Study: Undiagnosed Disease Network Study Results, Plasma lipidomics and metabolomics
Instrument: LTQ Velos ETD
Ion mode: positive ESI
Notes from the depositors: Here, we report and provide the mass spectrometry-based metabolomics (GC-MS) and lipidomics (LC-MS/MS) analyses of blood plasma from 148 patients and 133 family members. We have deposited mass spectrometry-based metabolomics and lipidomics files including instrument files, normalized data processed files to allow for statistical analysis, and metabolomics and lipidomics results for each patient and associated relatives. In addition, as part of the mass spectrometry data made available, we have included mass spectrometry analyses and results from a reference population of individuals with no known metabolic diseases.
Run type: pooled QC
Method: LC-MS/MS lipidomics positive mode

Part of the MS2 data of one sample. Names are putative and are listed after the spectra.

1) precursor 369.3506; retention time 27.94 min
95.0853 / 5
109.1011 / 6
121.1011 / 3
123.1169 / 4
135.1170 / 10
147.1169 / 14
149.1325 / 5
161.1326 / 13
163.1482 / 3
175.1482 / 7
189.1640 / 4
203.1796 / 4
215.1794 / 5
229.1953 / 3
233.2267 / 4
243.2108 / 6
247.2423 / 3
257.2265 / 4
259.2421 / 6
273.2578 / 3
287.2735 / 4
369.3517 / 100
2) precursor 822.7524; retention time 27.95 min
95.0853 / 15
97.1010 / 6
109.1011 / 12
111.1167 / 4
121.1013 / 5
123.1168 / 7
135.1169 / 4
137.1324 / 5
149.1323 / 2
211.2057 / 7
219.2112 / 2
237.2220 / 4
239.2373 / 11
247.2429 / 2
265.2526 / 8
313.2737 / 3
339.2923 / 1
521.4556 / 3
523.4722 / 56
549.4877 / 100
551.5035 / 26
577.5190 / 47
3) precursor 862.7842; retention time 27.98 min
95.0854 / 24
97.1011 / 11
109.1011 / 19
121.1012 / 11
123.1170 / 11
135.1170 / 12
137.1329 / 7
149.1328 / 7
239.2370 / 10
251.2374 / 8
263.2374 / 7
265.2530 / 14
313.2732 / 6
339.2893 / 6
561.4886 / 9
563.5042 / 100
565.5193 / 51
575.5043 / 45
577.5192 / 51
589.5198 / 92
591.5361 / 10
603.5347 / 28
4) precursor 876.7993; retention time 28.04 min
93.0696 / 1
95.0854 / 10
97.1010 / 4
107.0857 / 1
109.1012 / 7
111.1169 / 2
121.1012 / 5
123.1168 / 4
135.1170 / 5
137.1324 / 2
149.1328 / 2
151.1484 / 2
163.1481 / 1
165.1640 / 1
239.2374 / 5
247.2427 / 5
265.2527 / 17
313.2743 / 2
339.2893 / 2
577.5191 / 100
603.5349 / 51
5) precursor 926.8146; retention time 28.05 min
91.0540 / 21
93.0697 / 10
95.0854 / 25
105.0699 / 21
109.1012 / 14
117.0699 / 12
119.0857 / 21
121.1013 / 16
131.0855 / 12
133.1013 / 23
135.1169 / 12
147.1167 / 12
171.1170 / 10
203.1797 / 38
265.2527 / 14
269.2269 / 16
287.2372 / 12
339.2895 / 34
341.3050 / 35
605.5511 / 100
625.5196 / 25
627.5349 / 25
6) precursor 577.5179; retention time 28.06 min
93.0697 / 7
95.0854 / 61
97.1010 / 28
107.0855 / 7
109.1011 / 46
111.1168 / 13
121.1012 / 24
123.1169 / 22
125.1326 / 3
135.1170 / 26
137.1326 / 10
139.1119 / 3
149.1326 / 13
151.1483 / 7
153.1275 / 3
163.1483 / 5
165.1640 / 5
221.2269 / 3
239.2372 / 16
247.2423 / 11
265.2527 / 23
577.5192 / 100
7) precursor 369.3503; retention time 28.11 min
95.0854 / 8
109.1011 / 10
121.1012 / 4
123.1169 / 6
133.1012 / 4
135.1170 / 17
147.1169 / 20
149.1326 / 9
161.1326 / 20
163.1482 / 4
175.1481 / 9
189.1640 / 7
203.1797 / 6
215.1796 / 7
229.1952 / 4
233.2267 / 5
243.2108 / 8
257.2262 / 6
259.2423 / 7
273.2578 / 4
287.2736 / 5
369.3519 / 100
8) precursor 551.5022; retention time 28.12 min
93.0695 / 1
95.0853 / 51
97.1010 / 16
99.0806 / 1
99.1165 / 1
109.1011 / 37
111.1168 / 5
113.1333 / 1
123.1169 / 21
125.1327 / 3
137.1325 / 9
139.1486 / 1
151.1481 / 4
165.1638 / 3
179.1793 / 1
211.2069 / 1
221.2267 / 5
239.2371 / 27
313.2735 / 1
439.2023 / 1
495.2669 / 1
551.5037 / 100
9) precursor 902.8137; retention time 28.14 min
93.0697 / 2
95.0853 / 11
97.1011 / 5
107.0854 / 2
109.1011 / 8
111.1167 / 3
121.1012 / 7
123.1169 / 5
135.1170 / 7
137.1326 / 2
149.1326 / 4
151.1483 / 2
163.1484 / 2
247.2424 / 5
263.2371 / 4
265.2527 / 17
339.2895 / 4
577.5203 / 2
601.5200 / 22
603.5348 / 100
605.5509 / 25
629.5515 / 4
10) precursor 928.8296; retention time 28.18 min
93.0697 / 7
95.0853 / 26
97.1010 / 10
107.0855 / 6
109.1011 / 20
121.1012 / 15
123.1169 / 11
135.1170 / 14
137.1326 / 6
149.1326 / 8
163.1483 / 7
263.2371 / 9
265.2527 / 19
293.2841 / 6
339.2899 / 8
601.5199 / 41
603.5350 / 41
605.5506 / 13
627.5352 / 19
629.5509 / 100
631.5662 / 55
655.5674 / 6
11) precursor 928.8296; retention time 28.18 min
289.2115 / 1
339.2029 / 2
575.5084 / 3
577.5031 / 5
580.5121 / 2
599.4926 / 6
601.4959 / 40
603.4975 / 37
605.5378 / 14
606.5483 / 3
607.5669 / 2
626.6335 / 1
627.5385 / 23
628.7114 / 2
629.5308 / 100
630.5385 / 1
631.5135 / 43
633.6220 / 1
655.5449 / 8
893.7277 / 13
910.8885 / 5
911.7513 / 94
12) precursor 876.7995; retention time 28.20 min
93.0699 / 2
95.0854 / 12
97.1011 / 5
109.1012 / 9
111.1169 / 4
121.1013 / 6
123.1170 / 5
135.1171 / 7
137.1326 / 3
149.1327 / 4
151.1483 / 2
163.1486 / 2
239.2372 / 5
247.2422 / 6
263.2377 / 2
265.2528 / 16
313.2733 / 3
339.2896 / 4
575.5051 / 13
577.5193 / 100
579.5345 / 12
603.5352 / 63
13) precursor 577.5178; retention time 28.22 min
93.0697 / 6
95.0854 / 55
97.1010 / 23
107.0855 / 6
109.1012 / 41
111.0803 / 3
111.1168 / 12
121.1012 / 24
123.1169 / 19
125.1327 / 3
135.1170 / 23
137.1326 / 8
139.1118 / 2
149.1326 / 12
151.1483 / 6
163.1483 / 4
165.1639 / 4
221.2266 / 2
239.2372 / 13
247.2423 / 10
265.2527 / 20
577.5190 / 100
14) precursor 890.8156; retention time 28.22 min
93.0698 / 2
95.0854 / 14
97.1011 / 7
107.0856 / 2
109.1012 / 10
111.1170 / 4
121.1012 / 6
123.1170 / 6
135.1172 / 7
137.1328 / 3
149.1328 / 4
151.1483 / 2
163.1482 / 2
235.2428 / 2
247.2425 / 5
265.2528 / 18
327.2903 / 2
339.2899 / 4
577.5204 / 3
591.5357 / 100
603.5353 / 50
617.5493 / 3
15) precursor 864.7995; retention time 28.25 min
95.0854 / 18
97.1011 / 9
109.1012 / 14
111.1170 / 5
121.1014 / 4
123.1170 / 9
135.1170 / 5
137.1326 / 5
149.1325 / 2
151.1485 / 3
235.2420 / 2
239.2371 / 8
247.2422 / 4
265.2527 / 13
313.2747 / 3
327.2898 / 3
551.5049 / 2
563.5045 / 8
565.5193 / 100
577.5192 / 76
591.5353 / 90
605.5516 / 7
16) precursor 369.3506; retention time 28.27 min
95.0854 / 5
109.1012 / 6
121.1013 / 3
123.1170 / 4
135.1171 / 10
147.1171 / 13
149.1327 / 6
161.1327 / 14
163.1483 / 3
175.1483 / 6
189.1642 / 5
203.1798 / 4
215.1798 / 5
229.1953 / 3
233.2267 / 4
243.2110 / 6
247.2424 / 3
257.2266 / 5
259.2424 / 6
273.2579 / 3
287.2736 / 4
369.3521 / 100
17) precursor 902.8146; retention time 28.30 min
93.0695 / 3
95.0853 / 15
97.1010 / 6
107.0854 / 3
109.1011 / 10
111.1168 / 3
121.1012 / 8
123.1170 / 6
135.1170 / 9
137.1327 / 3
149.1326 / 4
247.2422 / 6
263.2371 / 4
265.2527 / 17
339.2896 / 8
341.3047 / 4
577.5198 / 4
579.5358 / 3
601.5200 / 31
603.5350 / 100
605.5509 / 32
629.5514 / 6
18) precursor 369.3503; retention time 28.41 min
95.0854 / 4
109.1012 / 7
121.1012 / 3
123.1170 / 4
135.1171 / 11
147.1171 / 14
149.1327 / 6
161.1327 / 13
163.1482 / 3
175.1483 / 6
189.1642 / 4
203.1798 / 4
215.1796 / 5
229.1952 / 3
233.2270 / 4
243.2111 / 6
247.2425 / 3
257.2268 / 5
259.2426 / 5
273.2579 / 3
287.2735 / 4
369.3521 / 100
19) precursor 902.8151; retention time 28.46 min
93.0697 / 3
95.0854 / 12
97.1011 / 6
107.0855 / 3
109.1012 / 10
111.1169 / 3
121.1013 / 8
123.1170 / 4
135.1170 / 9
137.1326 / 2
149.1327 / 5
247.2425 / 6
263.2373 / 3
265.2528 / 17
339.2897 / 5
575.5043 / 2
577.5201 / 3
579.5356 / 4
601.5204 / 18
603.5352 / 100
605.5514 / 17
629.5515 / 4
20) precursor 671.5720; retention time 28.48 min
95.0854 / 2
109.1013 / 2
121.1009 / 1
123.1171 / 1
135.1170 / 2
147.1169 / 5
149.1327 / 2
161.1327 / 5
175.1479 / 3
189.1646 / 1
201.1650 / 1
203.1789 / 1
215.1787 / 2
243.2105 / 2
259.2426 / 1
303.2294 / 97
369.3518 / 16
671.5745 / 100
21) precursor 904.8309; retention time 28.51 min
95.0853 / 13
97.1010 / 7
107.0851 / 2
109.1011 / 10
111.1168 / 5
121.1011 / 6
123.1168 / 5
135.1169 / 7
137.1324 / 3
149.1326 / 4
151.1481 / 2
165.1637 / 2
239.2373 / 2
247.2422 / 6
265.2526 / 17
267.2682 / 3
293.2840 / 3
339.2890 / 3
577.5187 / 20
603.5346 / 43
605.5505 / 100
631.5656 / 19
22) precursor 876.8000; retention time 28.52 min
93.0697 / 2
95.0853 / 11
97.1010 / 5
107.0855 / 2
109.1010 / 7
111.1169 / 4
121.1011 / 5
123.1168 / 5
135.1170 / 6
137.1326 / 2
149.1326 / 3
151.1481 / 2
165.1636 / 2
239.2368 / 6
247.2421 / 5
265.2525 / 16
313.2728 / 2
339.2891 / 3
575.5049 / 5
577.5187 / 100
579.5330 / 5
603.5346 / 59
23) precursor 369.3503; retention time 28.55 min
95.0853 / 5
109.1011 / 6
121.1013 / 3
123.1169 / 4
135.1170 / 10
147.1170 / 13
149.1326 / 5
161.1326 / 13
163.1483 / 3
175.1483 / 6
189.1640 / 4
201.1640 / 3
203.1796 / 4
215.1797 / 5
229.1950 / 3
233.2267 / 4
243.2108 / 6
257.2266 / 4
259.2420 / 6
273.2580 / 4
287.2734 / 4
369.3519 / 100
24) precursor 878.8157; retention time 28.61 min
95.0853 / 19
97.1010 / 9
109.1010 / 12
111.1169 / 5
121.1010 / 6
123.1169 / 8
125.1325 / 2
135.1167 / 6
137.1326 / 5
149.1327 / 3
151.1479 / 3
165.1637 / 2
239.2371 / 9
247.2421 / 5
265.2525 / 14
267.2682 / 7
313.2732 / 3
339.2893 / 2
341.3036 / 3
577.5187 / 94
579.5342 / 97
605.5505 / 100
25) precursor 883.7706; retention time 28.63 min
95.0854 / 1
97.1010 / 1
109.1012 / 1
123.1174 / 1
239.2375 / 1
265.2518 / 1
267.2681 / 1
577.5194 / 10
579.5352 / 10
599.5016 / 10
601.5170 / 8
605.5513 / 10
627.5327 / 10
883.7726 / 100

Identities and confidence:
1 (369.3506): The ion is C27H45+.
Peaks:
95.0853 = C7H11+
109.1011 = C8H13+
121.1011 = C9H13+
123.1169 = C9H15+
135.1170 = C10H15+
147.1169 = C11H15+
149.1325 = C11H17+
161.1326 = C12H17+
163.1482 = C12H19+
175.1482 = C13H19+
189.1640 = C14H21+
203.1796 = C15H23+
215.1794 = C16H23+
229.1953 = C17H25+
233.2267 = C17H29+
243.2108 = C18H27+
247.2423 = C18H31+
257.2265 = C19H29+
259.2421 = C19H31+
273.2578 = C20H33+ (loss of C7H12)
287.2735 = C21H35+ (loss of C6H10)
369.3517 = C27H45+ (precursor)
2 (822.7524): Lipid: TG 48:1 (C51H96O6, [M+NH4]+). Only the total of carbons and double bonds is known.
Peaks:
95.0853 = C7H11+
97.1010 = C7H13+
109.1011 = C8H13+
111.1167 = C8H15+
121.1013 = C9H13+
123.1168 = C9H15+
135.1169 = C10H15+
137.1324 = C10H17+
211.2057 = C14H27O+
239.2373 = C16H31O+
265.2526 = C18H33O+
523.4722 = C33H63O4+
549.4877 = C35H65O4+
551.5035 = C35H67O4+
577.5190 = C37H69O4+
3 (862.7842): triacylglycerol; TG 51:2; C54H100O6; [M+NH4]+.
Peaks:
95.0854 = C7H11+
97.1011 = C7H13+
109.1011 = C8H13+
121.1012 = C9H13+
123.1170 = C9H15+
135.1170 = C10H15+
137.1329 = C10H17+
149.1328 = C11H17+
239.2370 = C16H31O+
251.2374 = C17H31O+
263.2374 = C18H31O+
265.2530 = C18H33O+
313.2732 = C19H37O3+
339.2893 = C21H39O3+
561.4886 = C36H65O4+
563.5042 = C36H67O4+
565.5193 = C36H69O4+
575.5043 = C37H67O4+
577.5192 = C37H69O4+
589.5198 = C38H69O4+
591.5361 = C38H71O4+
603.5347 = C39H71O4+
4 (876.7993): Level 3: TG 52:2 | C55H102O6 | [M+NH4]+.
Peaks:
95.0854 = C7H11+
109.1012 = C8H13+
121.1012 = C9H13+
135.1170 = C10H15+
239.2374 = C16H31O+
247.2427 = C18H31+
265.2527 = C18H33O+
577.5191 = C37H69O4+
603.5349 = C39H71O4+
5 (926.8146): Lipid: TG 56:5 (C59H104O6, [M+NH4]+).
Peaks:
91.0540 = C7H7+
93.0697 = C7H9+
95.0854 = C7H11+
105.0699 = C8H9+
109.1012 = C8H13+
117.0699 = C9H9+
119.0857 = C9H11+
121.1013 = C9H13+
131.0855 = C10H11+
133.1013 = C10H13+
135.1169 = C10H15+
147.1167 = C11H15+
171.1170 = C13H15+
203.1797 = C15H23+
265.2527 = C18H33O+
269.2269 = C20H29+
287.2372 = C20H31O+
339.2895 = C21H39O3+
341.3050 = C21H41O3+
605.5511 = C39H73O4+
625.5196 = C41H69O4+
627.5349 = C41H71O4+
6 (577.5179): The ion is C37H69O4+. Likely class: Glycerolipids.
Peaks:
93.0697 = C7H9+
95.0854 = C7H11+
97.1010 = C7H13+
107.0855 = C8H11+
109.1011 = C8H13+
111.1168 = C8H15+
121.1012 = C9H13+
123.1169 = C9H15+
125.1326 = C9H17+
135.1170 = C10H15+
137.1326 = C10H17+
139.1119 = C9H15O+
149.1326 = C11H17+
151.1483 = C11H19+
153.1275 = C10H17O+
163.1483 = C12H19+
165.1640 = C12H21+
221.2269 = C16H29+
239.2372 = C16H31O+
247.2423 = C18H31+
265.2527 = C18H33O+
577.5192 = C37H69O4+ (precursor)
7 (369.3503): The ion is C27H45+. Likely class: Steroids and steroid derivatives.
Peaks:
95.0854 = C7H11+
109.1011 = C8H13+
121.1012 = C9H13+
123.1169 = C9H15+
133.1012 = C10H13+
135.1170 = C10H15+
147.1169 = C11H15+
149.1326 = C11H17+
161.1326 = C12H17+
163.1482 = C12H19+
175.1481 = C13H19+
189.1640 = C14H21+
203.1797 = C15H23+
215.1796 = C16H23+
229.1952 = C17H25+
233.2267 = C17H29+
243.2108 = C18H27+
257.2262 = C19H29+
259.2423 = C19H31+
273.2578 = C20H33+ (loss of C7H12)
287.2736 = C21H35+ (loss of C6H10)
369.3519 = C27H45+ (precursor)
8 (551.5022): The ion is C35H67O4+.
Peaks:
95.0853 = C7H11+
97.1010 = C7H13+
109.1011 = C8H13+
111.1168 = C8H15+
123.1169 = C9H15+
125.1327 = C9H17+
137.1325 = C10H17+
151.1481 = C11H19+
165.1638 = C12H21+
221.2267 = C16H29+
239.2371 = C16H31O+
551.5037 = C35H67O4+ (precursor)
9 (902.8137): Level 3: TG 54:3 | C57H104O6 | [M+NH4]+. Sum composition; the individual chains are not resolved.
Peaks:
95.0853 = C7H11+
97.1011 = C7H13+
109.1011 = C8H13+
121.1012 = C9H13+
123.1169 = C9H15+
135.1170 = C10H15+
149.1326 = C11H17+
247.2424 = C18H31+
265.2527 = C18H33O+
339.2895 = C21H39O3+
601.5200 = C39H69O4+
603.5348 = C39H71O4+
605.5509 = C39H73O4+
10 (928.8296): Level 3: TG 56:4 | C59H106O6 | [M+NH4]+. Only the total of carbons and double bonds is known.
Peaks:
93.0697 = C7H9+
95.0853 = C7H11+
97.1010 = C7H13+
107.0855 = C8H11+
109.1011 = C8H13+
121.1012 = C9H13+
123.1169 = C9H15+
135.1170 = C10H15+
137.1326 = C10H17+
149.1326 = C11H17+
163.1483 = C12H19+
263.2371 = C18H31O+
265.2527 = C18H33O+
293.2841 = C20H37O+
339.2899 = C21H39O3+
601.5199 = C39H69O4+
603.5350 = C39H71O4+
605.5506 = C39H73O4+
627.5352 = C41H71O4+
629.5509 = C41H73O4+
631.5662 = C41H75O4+
655.5674 = C43H75O4+
11 (928.8296): [M+NH4]+ of TG 56:4, C59H106O6 (rule-based lipid annotation). Only the total of carbons and double bonds is known.
Peaks:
603.4975 = C38H67O5+
605.5378 = C38H71NO4+•
12 (876.7995): triacylglycerol; TG 52:2; C55H102O6; [M+NH4]+. Sum composition; the individual chains are not resolved.
Peaks:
95.0854 = C7H11+
97.1011 = C7H13+
109.1012 = C8H13+
121.1013 = C9H13+
123.1170 = C9H15+
135.1171 = C10H15+
239.2372 = C16H31O+
247.2422 = C18H31+
265.2528 = C18H33O+
575.5051 = C37H67O4+
577.5193 = C37H69O4+
579.5345 = C37H71O4+
603.5352 = C39H71O4+
13 (577.5178): The ion is C37H69O4+.
Peaks:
93.0697 = C7H9+
95.0854 = C7H11+
97.1010 = C7H13+
107.0855 = C8H11+
109.1012 = C8H13+
111.0803 = C7H11O+
111.1168 = C8H15+
121.1012 = C9H13+
123.1169 = C9H15+
125.1327 = C9H17+
135.1170 = C10H15+
137.1326 = C10H17+
139.1118 = C9H15O+
149.1326 = C11H17+
151.1483 = C11H19+
163.1483 = C12H19+
165.1639 = C12H21+
221.2266 = C16H29+
239.2372 = C16H31O+
247.2423 = C18H31+
265.2527 = C18H33O+
577.5190 = C37H69O4+ (precursor)
14 (890.8156): Lipid: TG 53:2 (C56H104O6, [M+NH4]+). Sum composition; the individual chains are not resolved.
Peaks:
95.0854 = C7H11+
97.1011 = C7H13+
109.1012 = C8H13+
121.1012 = C9H13+
123.1170 = C9H15+
135.1172 = C10H15+
247.2425 = C18H31+
265.2528 = C18H33O+
591.5357 = C38H71O4+
603.5353 = C39H71O4+
15 (864.7995): triacylglycerol; TG 51:1; C54H102O6; [M+NH4]+.
Peaks:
95.0854 = C7H11+
97.1011 = C7H13+
109.1012 = C8H13+
111.1170 = C8H15+
123.1170 = C9H15+
135.1170 = C10H15+
137.1326 = C10H17+
239.2371 = C16H31O+
265.2527 = C18H33O+
563.5045 = C36H67O4+
565.5193 = C36H69O4+
577.5192 = C37H69O4+
591.5353 = C38H71O4+
605.5516 = C39H73O4+
16 (369.3506): The ion is C27H45+. Likely class: Steroids and steroid derivatives.
Peaks:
95.0854 = C7H11+
109.1012 = C8H13+
121.1013 = C9H13+
123.1170 = C9H15+
135.1171 = C10H15+
147.1171 = C11H15+
149.1327 = C11H17+
161.1327 = C12H17+
163.1483 = C12H19+
175.1483 = C13H19+
189.1642 = C14H21+
203.1798 = C15H23+
215.1798 = C16H23+
229.1953 = C17H25+
233.2267 = C17H29+
243.2110 = C18H27+
247.2424 = C18H31+
257.2266 = C19H29+
259.2424 = C19H31+
273.2579 = C20H33+ (loss of C7H12)
287.2736 = C21H35+ (loss of C6H10)
369.3521 = C27H45+ (precursor)
17 (902.8146): triacylglycerol; TG 54:3; C57H104O6; [M+NH4]+.
Peaks:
95.0853 = C7H11+
97.1010 = C7H13+
109.1011 = C8H13+
121.1012 = C9H13+
123.1170 = C9H15+
135.1170 = C10H15+
149.1326 = C11H17+
247.2422 = C18H31+
263.2371 = C18H31O+
265.2527 = C18H33O+
339.2896 = C21H39O3+
577.5198 = C37H69O4+
601.5200 = C39H69O4+
603.5350 = C39H71O4+
605.5509 = C39H73O4+
629.5514 = C41H73O4+
18 (369.3503): The ion is C27H45+. Likely class: Steroids and steroid derivatives.
Peaks:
95.0854 = C7H11+
109.1012 = C8H13+
121.1012 = C9H13+
123.1170 = C9H15+
135.1171 = C10H15+
147.1171 = C11H15+
149.1327 = C11H17+
161.1327 = C12H17+
163.1482 = C12H19+
175.1483 = C13H19+
189.1642 = C14H21+
203.1798 = C15H23+
215.1796 = C16H23+
229.1952 = C17H25+
233.2270 = C17H29+
243.2111 = C18H27+
247.2425 = C18H31+
257.2268 = C19H29+
259.2426 = C19H31+
273.2579 = C20H33+ (loss of C7H12)
287.2735 = C21H35+ (loss of C6H10)
369.3521 = C27H45+ (precursor)
19 (902.8151): Lipid: TG 54:3 (C57H104O6, [M+NH4]+). Only the total of carbons and double bonds is known.
Peaks:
95.0854 = C7H11+
97.1011 = C7H13+
109.1012 = C8H13+
121.1013 = C9H13+
123.1170 = C9H15+
135.1170 = C10H15+
149.1327 = C11H17+
247.2425 = C18H31+
265.2528 = C18H33O+
339.2897 = C21H39O3+
601.5204 = C39H69O4+
603.5352 = C39H71O4+
605.5514 = C39H73O4+
629.5515 = C41H73O4+
20 (671.5720): C45H76O2, [M+Na]+: CE 18:2 or an isomer (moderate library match). The chain is known only by its carbons and double bonds. (cholesteryl ester).
Peaks:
121.1009 = C9H13+
161.1327 = C12H17+
259.2426 = C19H31+
303.2294 = C18H32NaO2+
369.3518 = C27H45+
671.5745 = C45H76NaO2+ (precursor)
21 (904.8309): Level 3: TG 54:2 | C57H106O6 | [M+NH4]+. Sum composition; the individual chains are not resolved.
Peaks:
95.0853 = C7H11+
97.1010 = C7H13+
109.1011 = C8H13+
111.1168 = C8H15+
121.1011 = C9H13+
123.1168 = C9H15+
135.1169 = C10H15+
247.2422 = C18H31+
265.2526 = C18H33O+
577.5187 = C37H69O4+
603.5346 = C39H71O4+
605.5505 = C39H73O4+
631.5656 = C41H75O4+
22 (876.8000): [M+NH4]+ of TG 52:2, C55H102O6 (rule-based lipid annotation).
Peaks:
95.0853 = C7H11+
97.1010 = C7H13+
109.1010 = C8H13+
121.1011 = C9H13+
123.1168 = C9H15+
135.1170 = C10H15+
239.2368 = C16H31O+
247.2421 = C18H31+
265.2525 = C18H33O+
575.5049 = C37H67O4+
577.5187 = C37H69O4+
579.5330 = C37H71O4+
603.5346 = C39H71O4+
23 (369.3503): The ion is C27H45+. Likely class: Steroids and steroid derivatives.
Peaks:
95.0853 = C7H11+
109.1011 = C8H13+
121.1013 = C9H13+
123.1169 = C9H15+
135.1170 = C10H15+
147.1170 = C11H15+
149.1326 = C11H17+
161.1326 = C12H17+
163.1483 = C12H19+
175.1483 = C13H19+
189.1640 = C14H21+
201.1640 = C15H21+
203.1796 = C15H23+
215.1797 = C16H23+
229.1950 = C17H25+
233.2267 = C17H29+
243.2108 = C18H27+
257.2266 = C19H29+
259.2420 = C19H31+
273.2580 = C20H33+ (loss of C7H12)
287.2734 = C21H35+ (loss of C6H10)
369.3519 = C27H45+ (precursor)
24 (878.8157): Level 3: TG 52:1 | C55H104O6 | [M+NH4]+. Only the total of carbons and double bonds is known.
Peaks:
95.0853 = C7H11+
97.1010 = C7H13+
109.1010 = C8H13+
111.1169 = C8H15+
121.1010 = C9H13+
123.1169 = C9H15+
135.1167 = C10H15+
137.1326 = C10H17+
239.2371 = C16H31O+
247.2421 = C18H31+
265.2525 = C18H33O+
267.2682 = C18H35O+
577.5187 = C37H69O4+
579.5342 = C37H71O4+
605.5505 = C39H73O4+
25 (883.7706): Likely formula C55H104O6 ([M+Na]+, ion C55H104NaO6+). Likely class: Glycerolipids.
Peaks:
95.0854 = C7H11+
97.1010 = C7H13+
109.1012 = C8H13+
123.1174 = C9H15+
239.2375 = C16H31O+
265.2518 = C18H33O+
267.2681 = C18H35O+
599.5016 = C37H68NaO4+
605.5513 = C39H73O4+
627.5327 = C39H72NaO4+
883.7726 = C55H104NaO6+ (precursor)
